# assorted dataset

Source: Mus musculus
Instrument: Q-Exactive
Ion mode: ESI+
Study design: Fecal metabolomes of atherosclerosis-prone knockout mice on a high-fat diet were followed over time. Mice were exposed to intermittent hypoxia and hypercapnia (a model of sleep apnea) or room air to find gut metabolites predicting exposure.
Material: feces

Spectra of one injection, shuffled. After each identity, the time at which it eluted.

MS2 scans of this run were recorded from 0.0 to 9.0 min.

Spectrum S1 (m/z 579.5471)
• 86.0967: 0.043 = C5H12N+
• 280.2644: 0.085 = C18H34NO+
• 281.2957: 0.323 = C18H37N2+
• 282.2797: 1.000 = C18H36NO+
• 283.2830: 0.194
• 295.2749: 0.083 = C18H35N2O+
• 296.2590: 0.128 = C18H34NO2+
• 296.2936: 0.040
• 299.3064: 0.215 = C18H39N2O+
• 309.3273: 0.074 = C20H41N2+
• 310.3111: 0.224 = C20H40NO+
• 311.3142: 0.044
• 323.3063: 0.385 = C20H39N2O+
• 324.2907: 0.702 = C20H38NO2+
• 324.3098: 0.105
• 325.2939: 0.162
• 327.3368: 0.043 = C20H43N2O+
• 341.3171: 0.174 = C20H41N2O2+
• 579.5465: 0.169 = C36H71N2O3+ (precursor)
Annotation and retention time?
Likely formula C36H70N2O3 ([M+H]+, ion C36H71N2O3+). RT = 6.8 min.
Possible structures for C36H70N2O3 [M+H]+ (probability): CCCCCCCCCCCCCCCC(=O)NCCN(C(C)=O)C(=O)CCCCCCCCCCCCCCC (in silico): 0.13; CCCCCCCCCCCCCCCC(=O)N(CCNC(C)=O)C(=O)CCCCCCCCCCCCCCC (in silico): 0.03; something else: 0.84

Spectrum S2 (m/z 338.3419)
• 55.0548: 0.236 = C4H7+
• 57.0704: 0.469 = C4H9+
• 67.0546: 0.198 = C5H7+
• 69.0703: 0.687 = C5H9+
• 71.0859: 0.366 = C5H11+
• 81.0701: 0.504 = C6H9+
• 83.0857: 0.878 = C6H11+
• 85.1014: 0.238 = C6H13+
• 95.0857: 0.530 = C7H11+
• 97.0650: 0.202 = C6H9O+
• 97.1014: 0.691 = C7H13+
• 109.1015: 0.431 = C8H13+
• 111.0808: 0.213 = C7H11O+
• 111.1171: 0.344 = C8H15+
• 114.0917: 0.284 = C6H12NO+
• 121.1016: 0.309 = C9H13+
• 123.1171: 0.185 = C9H15+
• 135.1174: 0.320 = C10H15+
• 149.1328: 0.253 = C11H17+ loss of C11H27NO
• 303.3049: 0.399 = C22H39+ loss of H2O + NH3
• 321.3154: 0.443 = C22H41O+ loss of NH3
• 338.3421: 1.000 = C22H44NO+ (precursor)
Which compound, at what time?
Ion formula C22H44NO+; adduct and structure open. Class: Fatty Acyls. RT = 6.1 min

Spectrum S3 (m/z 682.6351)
• 57.0705: 0.086 = C4H9+
• 59.0497: 0.180 = C3H7O+
• 60.0450: 1.000 = C2H6NO+
• 67.0547: 0.124 = C5H7+
• 69.0703: 0.117 = C5H9+
• 81.0702: 0.142 = C6H9+
• 83.0858: 0.111 = C6H11+
• 93.0701: 0.091 = C7H9+
• 95.0857: 0.161 = C7H11+
• 97.1014: 0.082 = C7H13+
• 119.0860: 0.092 = C9H11+
• 121.1017: 0.091 = C9H13+
• 133.1018: 0.096 = C10H13+
• 245.2268: 0.084 = C18H29+
• 262.2535: 0.600 = C18H32N+
• 263.2380: 0.107 = C18H31O+
• 263.2572: 0.106
• 280.2641: 0.475 = C18H34NO+
• 281.2674: 0.086
• 298.2747: 0.186 = C18H36NO2+
• 664.6251: 0.235 = C42H82NO4+ loss of H2O
• 665.6283: 0.145
Which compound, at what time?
Likely formula C42H83NO5 ([M+H]+, ion C42H84NO5+). RT = 7.5 min

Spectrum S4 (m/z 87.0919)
• 58.0657: 0.099 = C3H8N+ loss of CH3N
• 59.0610: 0.074 = C2H7N2+ loss of C2H4
• 60.0449: 0.049
• 70.0656: 1.000 = C4H8N+ loss of NH3
• 71.0733: 0.047
• 87.0919: 0.636 = C4H11N2+ (precursor)
Annotation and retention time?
Ion formula C4H11N2+; adduct and structure open. RT = 7.6 min

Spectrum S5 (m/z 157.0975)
• 56.0500: 0.202 = C3H6N+ loss of C4H7NO2
• 59.0609: 0.336 = C2H7N2+ loss of C5H6O2
• 70.0655: 0.939 = C4H8N+ loss of C3H5NO2
• 72.0448: 0.248 = C3H6NO+ loss of C4H7NO
• 72.0811: 0.495 = C4H10N+ loss of C3H3NO2
• 75.0556: 0.208 = C2H7N2O+ loss of C5H6O
• 86.0966: 0.267 = C5H12N+ loss of C2HNO2
• 98.0602: 0.596 = C5H8NO+ loss of C2H5NO
• 98.0715: 0.517
• 99.0555: 0.426 = C4H7N2O+ loss of C3H6O
• 100.0759: 0.435 = C5H10NO+ loss of C2H3NO
• 102.0914: 0.292 = C5H12NO+ loss of C2HNO
• 110.0715: 0.193
• 112.0760: 0.229 = C6H10NO+ loss of CH3NO
• 112.1124: 0.293
• 113.0712: 0.356 = C5H9N2O+ loss of C2H4O
• 114.0665: 0.235
• 115.0869: 0.273 = C5H11N2O+ loss of C2H2O
• 116.0710: 1.000 = C5H10NO2+ loss of C2H3N
• 126.0668: 0.433
• 139.0693: 0.267
• 140.0717: 0.190 = C7H10NO2+ loss of NH3
What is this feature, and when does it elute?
Ion formula C7H13N2O2+; adduct and structure open. RT = 6.0 min

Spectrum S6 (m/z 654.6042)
• 57.0705: 0.083 = C4H9+
• 59.0497: 0.084 = C3H7O+
• 60.0450: 1.000 = C2H6NO+
• 67.0547: 0.103 = C5H7+
• 69.0703: 0.130 = C5H9+
• 71.0860: 0.082 = C5H11+
• 81.0702: 0.182 = C6H9+
• 83.0858: 0.109 = C6H11+
• 93.0701: 0.081 = C7H9+
• 95.0858: 0.138 = C7H11+
• 97.1015: 0.081 = C7H13+
• 109.1016: 0.096 = C8H13+
• 119.0860: 0.092 = C9H11+
• 121.1016: 0.106 = C9H13+
• 262.2534: 0.539 = C18H32N+
• 263.2377: 0.088 = C18H31O+
• 263.2570: 0.096
• 280.2641: 0.490 = C18H34NO+
• 281.2676: 0.107
• 298.2747: 0.167 = C18H36NO2+
• 636.5934: 0.248 = C40H78NO4+ loss of H2O
• 637.5965: 0.154
What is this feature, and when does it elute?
Likely formula C40H79NO5 ([M+H]+, ion C40H80NO5+). Class: Sphingolipids. RT = 7.2 min

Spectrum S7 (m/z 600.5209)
• 67.0546: 0.209 = C5H7+
• 69.0703: 0.568 = C5H9+
• 81.0701: 0.533 = C6H9+
• 83.0858: 0.597 = C6H11+
• 95.0857: 0.664 = C7H11+
• 97.1014: 0.742 = C7H13+
• 107.0858: 0.280 = C8H11+
• 109.1016: 0.511 = C8H13+
• 111.1171: 0.377 = C8H15+
• 119.0860: 0.293 = C9H11+
• 121.1016: 0.655 = C9H13+
• 123.1173: 0.354 = C9H15+
• 133.1017: 0.295 = C10H13+
• 135.1174: 0.650 = C10H15+
• 139.1123: 0.206 = C9H15O+
• 147.1174: 0.422 = C11H15+
• 153.1276: 0.204 = C10H17O+
• 161.1327: 0.260 = C12H17+
• 217.1955: 0.973 = C16H25+
• 235.2060: 1.000 = C16H27O+
• 253.2166: 0.718 = C16H29O2+
• 285.2428: 0.946 = C17H33O3+
Annotation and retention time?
Likely formula C35H66O6 ([M+NH4]+, ion C35H70NO6+). RT = 6.0 min

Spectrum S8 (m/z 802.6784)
• 57.0704: 0.089 = C4H9+
• 59.0497: 0.218 = C3H7O+
• 60.0449: 1.000 = C2H6NO+
• 67.0547: 0.080 = C5H7+
• 71.0859: 0.129 = C5H11+
• 81.0702: 0.126 = C6H9+
• 83.0858: 0.103 = C6H11+
• 95.0857: 0.106 = C7H11+
• 109.1017: 0.075 = C8H13+
• 264.2689: 0.463 = C18H34N+
• 265.2535: 0.102 = C18H33O+
• 282.2796: 0.491 = C18H36NO+
• 283.2828: 0.090
• 292.3004: 0.084 = C20H38N+
• 300.2903: 0.396 = C18H38NO2+
• 301.2932: 0.094
• 318.3007: 0.123 = C18H40NO3+
• 340.3577: 0.170 = C22H46NO+
• 622.6143: 0.474 = C40H80NO3+ loss of C6H12O6
• 623.6173: 0.209
• 640.6270: 0.145 = C40H82NO4+ loss of C6H10O5
• 641.6312: 0.074
Which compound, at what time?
Likely formula C46H91NO9 ([M+H]+, ion C46H92NO9+). Class: Fatty Acyls. RT = 7.0 min

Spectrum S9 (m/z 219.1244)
• 110.0717: 0.168 = C5H8N3+ loss of C6H7NO
• 136.0876: 0.398 = C7H10N3+ loss of C4H5NO
• 137.0831: 0.173 = C6H9N4+ loss of C5H6O
• 137.1081: 0.172 = C8H13N2+ loss of C3H2N2O
• 137.9236: 0.210
• 155.9339: 0.401
• 160.0874: 0.306 = C9H10N3+ loss of C2H5NO
• 161.0712: 0.318 = C9H9N2O+ loss of C2H6N2
• 161.0826: 0.241 = C8H9N4+ loss of C3H6O
• 162.0666: 0.172 = C8H8N3O+ loss of C3H7N
• 176.0939: 0.160 = C10H12N2O+•
• 177.0780: 0.367 = C8H9N4O+ loss of C3H6
• 177.1030: 0.193 = C10H13N2O+ loss of CH2N2
• 177.1141: 0.520
• 178.0613: 0.169
• 178.0981: 0.633 = C9H12N3O+ loss of C2H3N
• 178.1098: 0.363 = C10H14N2O+•
• 178.1345: 0.205
• 179.0935: 0.572 = C8H11N4O+ loss of C3H4
• 202.0984: 0.302 = C11H12N3O+ loss of NH3
• 203.0935: 0.270 = C10H11N4O+ loss of CH4
• 219.1245: 1.000 = C11H15N4O+ (precursor)
Identity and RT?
Ion formula probably C11H15N4O+. Another ion of the same compound would help confirm this. RT = 7.6 min

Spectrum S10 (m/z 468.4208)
• 67.0548: 0.138 = C5H7+
• 69.0703: 0.722 = C5H9+
• 70.0656: 0.188 = C4H8N+
• 81.0702: 1.000 = C6H9+
• 84.0810: 0.541 = C5H10N+
• 93.0701: 0.256 = C7H9+
• 95.0857: 0.671 = C7H11+
• 96.0810: 0.208 = C6H10N+
• 105.0702: 0.163 = C8H9+
• 107.0858: 0.354 = C8H11+
• 109.1016: 0.451 = C8H13+
• 110.0968: 0.138 = C7H12N+
• 119.0860: 0.181 = C9H11+
• 121.1016: 0.232 = C9H13+
• 123.1173: 0.236 = C9H15+
• 126.0919: 0.243 = C7H12NO+
• 135.1174: 0.222 = C10H15+
• 147.1174: 0.153 = C11H15+
• 152.1439: 0.414 = C10H18N+
• 220.2067: 0.216 = C15H26N+
• 410.3793: 0.193 = C29H48N+ loss of C3H6O
• 468.4204: 0.444 = C32H54NO+ (precursor)
Annotation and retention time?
Likely formula C32H53NO ([M+H]+, ion C32H54NO+). Class: Prenol lipids. RT = 6.4 min
